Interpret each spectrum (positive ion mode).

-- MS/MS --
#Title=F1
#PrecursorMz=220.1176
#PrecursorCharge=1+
| 57.0701 | 2 | C4H9+
| 59.0493 | 2 | C3H7O+
| 69.0699 | 3 | C5H9+
| 72.0443 | 7 | C3H6NO+
| 85.0647 | 5 | C5H9O+
| 87.0188 | 2 |
| 87.0802 | 2 | C5H11O+
| 90.0548 | 100 | C3H8NO2+
| 95.0488 | 2 | C6H7O+
| 98.0234 | 4 | C4H4NO2+
| 100.0393 | 1 | C4H6NO2+
| 103.0752 | 8 | C5H11O2+ (*C(O)C(C)(C)CO)
| 113.0595 | 1 | C6H9O2+
| 116.0340 | 15 | C4H6NO3+ (*C(=O)NCCC(=O)O)
| 124.0756 | 5 | C7H10NO+
| 130.0250 | 1 |
| 142.0860 | 5 | C7H12NO2+
| 156.1020 | 1 | C8H14NO2+
| 160.0964 | 3 | C7H14NO3+ (*CNC(=O)C(O)C(C)(C)CO)
| 166.0865 | 2 | C9H12NO2+
| 174.1125 | 4 | C8H16NO3+
| 184.0966 | 30 | C9H14NO3+
| 202.1071 | 47 | C9H16NO4+
| 220.1175 | 64 | C9H18NO5+ (precursor)
Annotation: Putatively pantothenic acid (C9H17NO5, [M+H]+): C(O)C(C)(C)C(O)C(=O)NCCC(=O)O. Class: Organic oxygen compounds > Organooxygen compounds. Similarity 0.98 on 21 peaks. Elutes at 7.8 min.

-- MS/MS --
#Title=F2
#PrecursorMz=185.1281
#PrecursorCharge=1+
| 98.0599 | 4 |
| 100.0756 | 7 | C5H10NO+
| 125.1072 | 34 | C7H13N2+
| 126.0911 | 100 | C7H12NO+
| 143.1177 | 21 | C7H15N2O+
| 144.0134 | 1 |
| 167.1172 | 2 |
| 185.1282 | 39 | C9H17N2O2+ (precursor)
Annotation: Composition C9H17N2O2+; not identified further. Likely class: Pyrrolidines. Confidence 1.00. Elutes at 8.0 min.

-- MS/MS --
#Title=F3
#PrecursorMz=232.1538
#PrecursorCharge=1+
| 60.0810 | 18 | C3H10N+
| 71.0490 | 2 | C4H7O+
| 85.0283 | 100 | C4H5O2+
| 144.1017 | 3 | C7H14NO2+
| 173.0807 | 32 | C8H13O4+
| 174.1280 | 1 |
| 232.1539 | 85 | C11H22NO4+ (precursor)
Annotation: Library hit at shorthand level: CAR 4:0 | C11H22NO4 | [M]+. Branching and the place of the chain on the backbone are not determined. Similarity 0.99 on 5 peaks. Elutes at 8.1 min.

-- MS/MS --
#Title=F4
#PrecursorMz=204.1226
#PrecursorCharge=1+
| 60.0446 | 4 | C2H6NO+
| 69.0698 | 3 |
| 72.0808 | 5 | C4H10N+
| 86.0963 | 100 | C5H12N+
| 132.0442 | 11 |
| 133.0520 | 26 |
| 140.0260 | 9 |
| 165.9466 | 1 |
| 168.0211 | 8 |
| 169.0287 | 32 |
| 186.9704 | 3 |
| 204.1218 | 3 | C9H18NO4+ (precursor)
Annotation: Composition C9H18NO4+; not identified further. Confidence 0.95. Elutes at 8.2 min.

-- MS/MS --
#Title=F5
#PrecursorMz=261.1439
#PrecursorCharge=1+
| 54.0830 | 1 |
| 55.0488 | 1 |
| 58.9299 | 1 |
| 84.0232 | 1 |
| 84.0442 | 17 | C4H6NO+
| 86.0597 | 2 | C4H8NO+
| 86.0963 | 88 | C5H12N+
| 130.0497 | 14 | C5H8NO3+
| 132.1018 | 100 | C6H14NO2+
| 141.0285 | 2 |
| 142.0500 | 2 | C6H8NO3+
| 198.1122 | 21 | C10H16NO3+
| 232.9187 | 3 |
| 244.1176 | 18 | C11H18NO5+
| 261.1476 | 22 |
Annotation: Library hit: gamma-Glutamylleucine; C11H20N2O5; [M+H]+; CC(C)CC(NC(=O)CCC(N)C(=O)O)C(=O)O. Stereochemistry is not determined. Class: Carboxylic acids and derivatives. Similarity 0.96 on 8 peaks. Elutes at 8.4 min.

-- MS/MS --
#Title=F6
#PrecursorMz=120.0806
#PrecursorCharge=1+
| 55.0545 | 1 | C4H7+
| 56.0497 | 1 |
| 67.0543 | 2 | C5H7+
| 68.0495 | 1 | C4H6N+
| 78.9306 | 4 |
| 78.9969 | 1 |
| 82.0650 | 6 | C5H8N+
| 83.0728 | 6 |
| 91.0541 | 3 | C7H7+
| 92.0076 | 1 |
| 92.0492 | 1 | C6H6N+
| 93.0698 | 7 | C7H9+
| 95.0490 | 1 |
| 96.9410 | 3 |
| 96.9951 | 1 |
| 97.0075 | 7 |
| 102.0218 | 1 |
| 103.0541 | 21 | C8H7+
| 120.0806 | 100 | C8H10N+ (precursor)
Annotation: Composition C8H10N+; not identified further. Confidence 1.00. Elutes at 8.7 min.

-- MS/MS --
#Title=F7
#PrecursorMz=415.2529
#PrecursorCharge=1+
| 76.9380 | 2 |
| 86.0960 | 2 |
| 89.0596 | 100 | C4H9O2+ (*CCOCCO)
| 92.0804 | 5 |
| 107.0703 | 6 | C4H11O3+ (*OCCOCCO)
| 133.0858 | 73 | C6H13O3+ (*CCOCCOCCO)
| 177.1121 | 14 | C8H17O4+ (*CCOCCOCCOCCO)
| 184.0733 | 4 |
Annotation: Best structure, with high confidence: Nonaethylene glycol, OCCOCCOCCOCCOCCOCCOCCOCCOCCO (C18H38O10, [M+H]+). Likely class: Organooxygen compounds. Confidence 0.92. Elutes at 9.3 min.
Structure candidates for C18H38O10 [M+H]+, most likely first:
  Nonaethylene glycol, OCCOCCOCCOCCOCCOCCOCCOCCOCCO (92%)
  something else (8%)

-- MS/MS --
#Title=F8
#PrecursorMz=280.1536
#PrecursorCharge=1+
| 60.0809 | 20 | C3H10N+ protonated trimethylamine
| 85.0283 | 100 | C4H5O2+ acylcarnitine marker
| 91.0541 | 6 | C7H7+ benzyl/tropylium
| 144.1013 | 2 | C7H14NO2+
| 168.8453 | 2 |
| 221.0804 | 19 | C12H13O4+ (*CC(CC(=O)O)OC(=O)Cc1ccccc1)
| 280.1537 | 100 | C15H22NO4+ (precursor)
Annotation: Level 2: Phenylacetyl-carnitine | C15H22NO4 | [M]+ | C[N+](C)(C)CC(CC(=O)O)OC(=O)Cc1ccccc1. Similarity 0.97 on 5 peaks. Elutes at 9.4 min.

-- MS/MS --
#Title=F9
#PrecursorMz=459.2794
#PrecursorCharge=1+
| 87.0440 | 4 | C4H7O2+
| 89.0596 | 100 | C4H9O2+ (*CCOCCO)
| 133.0858 | 69 | C6H13O3+ (*CCOCCOCCO)
| 146.1713 | 4 |
| 177.1123 | 16 | C8H17O4+ (*CCOCCOCCOCCO)
| 383.3683 | 5 |
| 454.4355 | 4 |
| 459.2810 | 5 | C20H43O11+ (precursor)
Annotation: Best structure, with high confidence: decaethylene glycol, OCCOCCOCCOCCOCCOCCOCCOCCOCCOCCO (C20H42O11, [M+H]+). Likely class: Organooxygen compounds. Confidence 0.91. Elutes at 9.5 min.
Structure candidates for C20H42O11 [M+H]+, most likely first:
  decaethylene glycol, OCCOCCOCCOCCOCCOCCOCCOCCOCCOCCO (91%)
  something else (9%)

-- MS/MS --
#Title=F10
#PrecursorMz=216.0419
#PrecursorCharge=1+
| 135.0674 | 2 |
| 153.0104 | 4 | C8H6ClO+
| 157.0048 | 12 | C7H6ClO2+
| 170.0364 | 100 | C8H9ClNO+
| 181.0047 | 8 | C9H6ClO2+
| 190.0747 | 3 |
| 198.0297 | 2 |
| 198.1120 | 1 |
| 199.0153 | 30 | C9H8ClO3+
| 216.0389 | 8 |
Annotation: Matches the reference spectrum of 3-Chlorotyrosine. Formula C9H10ClNO3, ion [M+H]+, structure NC(Cc1ccc(O)c(Cl)c1)C(=O)O. No standard was run, so an isomer is possible. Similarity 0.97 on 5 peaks. Elutes at 9.6 min.

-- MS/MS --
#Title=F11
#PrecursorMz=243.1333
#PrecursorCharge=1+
| 56.0498 | 4 |
| 60.8986 | 3 |
| 84.0443 | 59 | C4H6NO+
| 86.0963 | 86 | C5H12N+
| 98.0597 | 11 | C5H8NO+
| 113.0344 | 10 | C4H5N2O2+
| 126.0903 | 4 |
| 129.0652 | 7 | C5H9N2O2+
| 132.1018 | 100 | C6H14NO2+
| 141.0521 | 6 |
| 141.0652 | 10 | C6H9N2O2+
| 193.0391 | 9 |
| 197.1282 | 87 | C10H17N2O2+
| 229.2386 | 4 |
Annotation: Likely formula C11H18N2O4 ([M+H]+, ion C11H19N2O4+). Likely class: Carboxylic acids and derivatives. Confidence 0.80. Elutes at 9.6 min.
Structure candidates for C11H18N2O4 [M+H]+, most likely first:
  3-(5-butan-2-yl-3,6-dioxopiperazin-2-yl)propanoic acid, CCC(C)C1NC(=O)C(CCC(=O)O)NC1=O (5%)
  PyroglutamylIsoleucine, CCC(C)C(NC(=O)C1CCC(=O)N1)C(=O)O (5%)
  Pyroglutamylleucine, CC(C)CC(NC(=O)C1CCC(=O)N1)C(=O)O (5%)
  something else (85%)

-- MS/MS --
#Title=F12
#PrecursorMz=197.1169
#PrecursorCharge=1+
| 93.0699 | 6 | C7H9+
| 107.0852 | 14 | C8H11+
| 133.1009 | 14 | C10H13+
| 135.1166 | 46 | C10H15+
| 143.1854 | 5 |
| 151.1116 | 9 | C10H15O+
| 155.9744 | 5 |
| 156.0655 | 14 |
| 161.0961 | 16 | C11H13O+
| 169.0359 | 22 |
| 179.1064 | 86 | C11H15O2+
| 197.1165 | 100 | C11H17O3+ (precursor)
Annotation: Tentative: Loliolide (C11H16O3, [M+H]+), CC1(C)CC(O)CC2(C)OC(=O)C=C12, or a close isomer. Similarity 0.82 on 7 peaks. Elutes at 10.6 min.

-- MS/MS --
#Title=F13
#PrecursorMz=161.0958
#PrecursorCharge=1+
| 61.0287 | 5 |
| 78.9305 | 3 |
| 91.0538 | 3 | C7H7+
| 119.0851 | 7 | C9H11+
| 119.9566 | 11 |
| 133.0646 | 70 | C9H9O+
| 137.9676 | 7 |
| 161.0958 | 100 | C11H13O+ (precursor)
Annotation: Composition C11H13O+; not identified further. Confidence 1.00. Elutes at 11.9 min.
Structure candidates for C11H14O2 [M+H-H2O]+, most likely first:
  Ethyl 3-phenylpropionate, CCOC(=O)CCc1ccccc1 (15%)
  1-[4-(1-hydroxypropyl)phenyl]ethanone, CCC(O)c1ccc(C(C)=O)cc1 (5%)
  3-(4-ethylphenyl)propanoic Acid, CCc1ccc(CCC(=O)O)cc1 (3%)
  something else (77%)

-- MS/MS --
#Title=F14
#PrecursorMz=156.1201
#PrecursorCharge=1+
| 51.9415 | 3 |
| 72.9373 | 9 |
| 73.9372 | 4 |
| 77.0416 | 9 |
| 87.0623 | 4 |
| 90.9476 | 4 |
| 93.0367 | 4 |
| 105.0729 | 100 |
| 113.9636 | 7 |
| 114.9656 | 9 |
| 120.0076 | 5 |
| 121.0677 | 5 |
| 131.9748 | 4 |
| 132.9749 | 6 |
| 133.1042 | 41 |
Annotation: Not annotated. Elutes at 11.9 min.

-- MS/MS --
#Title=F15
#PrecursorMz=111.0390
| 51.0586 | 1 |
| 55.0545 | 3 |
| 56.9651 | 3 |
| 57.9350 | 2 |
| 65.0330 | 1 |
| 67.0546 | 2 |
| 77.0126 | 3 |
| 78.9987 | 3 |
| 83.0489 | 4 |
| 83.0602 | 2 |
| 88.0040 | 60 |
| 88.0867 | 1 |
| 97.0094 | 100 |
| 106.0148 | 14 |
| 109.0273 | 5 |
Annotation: No confident match or formula. Elutes at 12.5 min.

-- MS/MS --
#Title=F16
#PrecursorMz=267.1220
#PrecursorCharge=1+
| 55.0181 | 2 |
| 57.0699 | 1 |
| 76.8885 | 1 |
| 95.0487 | 1 |
| 95.0852 | 2 |
| 109.1011 | 2 |
| 115.8421 | 1 |
| 119.0490 | 1 |
| 153.0546 | 2 |
| 165.0543 | 6 | C9H9O3+
| 179.1428 | 1 |
| 191.8669 | 1 |
| 193.0495 | 2 |
| 203.1059 | 2 |
| 205.1221 | 13 | C13H17O2+
| 207.1012 | 24 | C12H15O3+
| 211.0596 | 9 | C10H11O5+
| 221.1172 | 5 | C13H17O3+
| 223.1324 | 34 | C13H19O3+
| 225.0890 | 3 |
| 225.1118 | 100 | C12H17O4+
| 231.0994 | 2 |
| 239.1269 | 4 | C13H19O4+
| 249.1116 | 68 | C14H17O4+
| 249.1384 | 2 |
| 267.1224 | 46 | C14H19O5+ (precursor)
Annotation: Composition C14H19O5+; not identified further. Confidence 1.00. Elutes at 13.2 min.

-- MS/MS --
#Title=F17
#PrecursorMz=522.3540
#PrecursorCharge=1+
| 54.0204 | 1 |
| 58.0390 | 1 |
| 60.0809 | 2 |
| 86.0962 | 8 | C5H12N+
| 92.0793 | 2 |
| 104.1068 | 67 | C5H14NO+
| 124.9993 | 2 |
| 151.8069 | 1 |
| 184.0730 | 100 | C5H15NO4P+
| 191.8728 | 1 |
| 339.2874 | 2 |
| 504.3438 | 9 | C26H51NO6P+
| 522.3557 | 25 | C26H53NO7P+ (precursor)
Annotation: lysophosphatidylcholine; LPC 18:1; C26H52NO7P; [M+H]+. The chain is known only by its carbons and double bonds. Elutes at 13.2 min.

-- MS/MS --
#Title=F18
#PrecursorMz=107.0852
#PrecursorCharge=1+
| 53.0387 | 4 | C4H5+
| 65.0387 | 8 | C5H5+
| 79.0541 | 30 | C6H7+
| 84.0094 | 4 |
| 91.0541 | 75 | C7H7+
| 95.0489 | 11 |
| 105.0698 | 37 |
| 107.0854 | 100 | C8H11+ (precursor)
Annotation: Composition C8H11+; not identified further. Confidence 1.00. Elutes at 13.3 min.

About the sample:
Organism or sample type: Homo sapiens
Preparation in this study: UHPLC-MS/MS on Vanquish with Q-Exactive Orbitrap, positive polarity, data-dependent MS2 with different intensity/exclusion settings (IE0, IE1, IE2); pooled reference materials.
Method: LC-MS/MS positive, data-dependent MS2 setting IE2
Material: serum
Project: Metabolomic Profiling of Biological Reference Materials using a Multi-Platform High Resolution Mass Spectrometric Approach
